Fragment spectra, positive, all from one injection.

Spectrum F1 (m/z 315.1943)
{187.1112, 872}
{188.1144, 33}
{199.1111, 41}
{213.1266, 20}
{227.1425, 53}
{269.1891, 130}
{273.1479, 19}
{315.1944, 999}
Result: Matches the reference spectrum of 1,4a-dimethyl-9-oxo-7-propan-2-yl-3,4,10,10a-tetrahydro-2H-phenanthrene-1-carboxylic acid. Formula C20H26O3, ion [M+H]+, structure CC(C)c1ccc2c(c1)C(=O)CC1C(C)(C(=O)O)CCCC21C. Eluted at 548 s.
Assigned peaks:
  187.1112: C13H15O+
  199.1111: C14H15O+
  213.1266: C15H17O+
  227.1425: C16H19O+ (loss of C4H8O2)
  269.1891: C19H25O+ (loss of CH2O2)
  273.1479: C17H21O3+ (loss of C3H6)
  315.1944: C20H27O3+ (precursor)

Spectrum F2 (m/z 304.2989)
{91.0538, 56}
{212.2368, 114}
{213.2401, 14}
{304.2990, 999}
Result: Benzododecinium, CCCCCCCCCCCC[N+](C)(C)Cc1ccccc1 or a close isomer (C21H38N, [M]+). Confidence 0.97. Eluted at 527 s.
Assigned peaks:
  91.0538: C7H7+
  212.2368: C14H30N+ (loss of C7H8)
  304.2990: C21H38N+ (precursor)
Chance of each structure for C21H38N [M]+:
  0.97 Benzododecinium, CCCCCCCCCCCC[N+](C)(C)Cc1ccccc1
  0.03 not listed

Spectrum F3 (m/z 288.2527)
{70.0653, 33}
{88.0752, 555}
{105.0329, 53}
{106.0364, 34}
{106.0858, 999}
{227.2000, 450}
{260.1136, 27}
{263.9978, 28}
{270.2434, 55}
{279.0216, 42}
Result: Level 2: Lauryl diethanolamide | C16H33NO3 | [M+H]+ | CCCCCCCCCCCC(=O)N(CCO)CCO Branching and double-bond position are not determined by this spectrum. Eluted at 517 s.
Assigned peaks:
  70.0653: C4H8N+
  88.0752: C4H10NO+
  106.0858: C4H12NO2+
  227.2000: C14H27O2+ (loss of C2H7NO)

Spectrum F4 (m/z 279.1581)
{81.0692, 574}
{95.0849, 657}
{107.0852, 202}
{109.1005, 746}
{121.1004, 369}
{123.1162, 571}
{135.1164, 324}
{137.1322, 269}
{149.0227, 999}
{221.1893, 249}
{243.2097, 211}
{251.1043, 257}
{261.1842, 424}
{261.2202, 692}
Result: C16H23O4+; most likely C16H22O4 as [M+H]+. No structure assigned. Confidence 1.00. Eluted at 584 s.
Assigned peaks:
  81.0692: C6H9+
  95.0849: C7H11+
  107.0852: C8H11+
  109.1005: C8H13+
  121.1004: C9H13+
  123.1162: C9H15+
  135.1164: C10H15+
  137.1322: C10H17+
  149.0227: C8H5O3+
Chance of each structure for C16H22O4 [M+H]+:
  0.17 Dibutyl phthalate, CCCCOC(=O)c1ccccc1C(=O)OCCCC
  0.04 Diisobutyl phthalate, CC(C)COC(=O)c1ccccc1C(=O)OCC(C)C
  0.79 not listed

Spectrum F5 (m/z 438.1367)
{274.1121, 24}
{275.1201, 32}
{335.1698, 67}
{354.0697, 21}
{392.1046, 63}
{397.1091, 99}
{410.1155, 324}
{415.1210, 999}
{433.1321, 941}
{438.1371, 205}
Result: Unassigned. Eluted at 543 s.

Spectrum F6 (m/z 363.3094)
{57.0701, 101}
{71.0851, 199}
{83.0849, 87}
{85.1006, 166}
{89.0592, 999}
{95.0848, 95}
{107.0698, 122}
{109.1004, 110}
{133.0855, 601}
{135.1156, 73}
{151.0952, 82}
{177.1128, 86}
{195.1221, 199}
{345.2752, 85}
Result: C20H42O5, [M+H]+: 3,6,9,12-Tetraoxatetracosan-1-ol or an isomer (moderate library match). CCCCCCCCCCCCOCCOCCOCCOCCO Chain, branch and double-bond positions are not determined. Eluted at 611 s.
Assigned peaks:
  57.0701: C4H9+
  71.0851: C5H11+
  83.0849: C6H11+
  85.1006: C6H13+
  107.0698: C4H11O3+
  151.0952: C6H15O4+
  195.1221: C8H19O5+

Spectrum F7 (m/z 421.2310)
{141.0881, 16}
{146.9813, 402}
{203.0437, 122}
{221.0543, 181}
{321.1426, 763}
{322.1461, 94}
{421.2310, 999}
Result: C18H39NaO7P+; most likely C18H39O7P as [M+Na]+. No structure assigned. Likely class: Organic phosphoric acids and derivatives. Confidence 1.00. Eluted at 574 s.
Assigned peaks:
  146.9813: C2H5NaO4P+
  203.0437: C6H13NaO4P+
  221.0543: C6H15NaO5P+
  321.1426: C12H27NaO6P+
  421.2310: C18H39NaO7P+ (precursor)
Chance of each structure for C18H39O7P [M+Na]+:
  0.17 Tri(butoxyethyl)phosphate, CCCCOCCOP(=O)(OCCOCCCC)OCCOCCCC
  0.83 not listed

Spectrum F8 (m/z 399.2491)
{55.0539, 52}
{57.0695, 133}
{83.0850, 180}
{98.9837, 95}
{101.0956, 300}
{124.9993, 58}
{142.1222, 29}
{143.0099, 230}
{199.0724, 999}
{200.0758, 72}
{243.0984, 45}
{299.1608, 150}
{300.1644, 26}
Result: Putatively Tri(butoxyethyl)phosphate (C18H39O7P, [M+H]+): CCCCOCCOP(=O)(OCCOCCCC)OCCOCCCC. Eluted at 574 s.
Assigned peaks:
  57.0695: C4H9+
  83.0850: C6H11+
  98.9837: H4O4P+
  101.0956: C6H13O+
  124.9993: C2H6O4P+
  143.0099: C2H8O5P+
  199.0724: C6H16O5P+
  243.0984: C8H20O6P+
  299.1608: C12H28O6P+

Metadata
Source given for the study: environmental samples
MS platform: LTQ Orbitrap Elite
This injection: setting: coastal air; method: LC-MS/MS positive mode, LTQ Orbitrap Elite; material: aerosol; site: Border Field; latitude and longitude as deposited: 32.54 N, 117.12 W
Dataset: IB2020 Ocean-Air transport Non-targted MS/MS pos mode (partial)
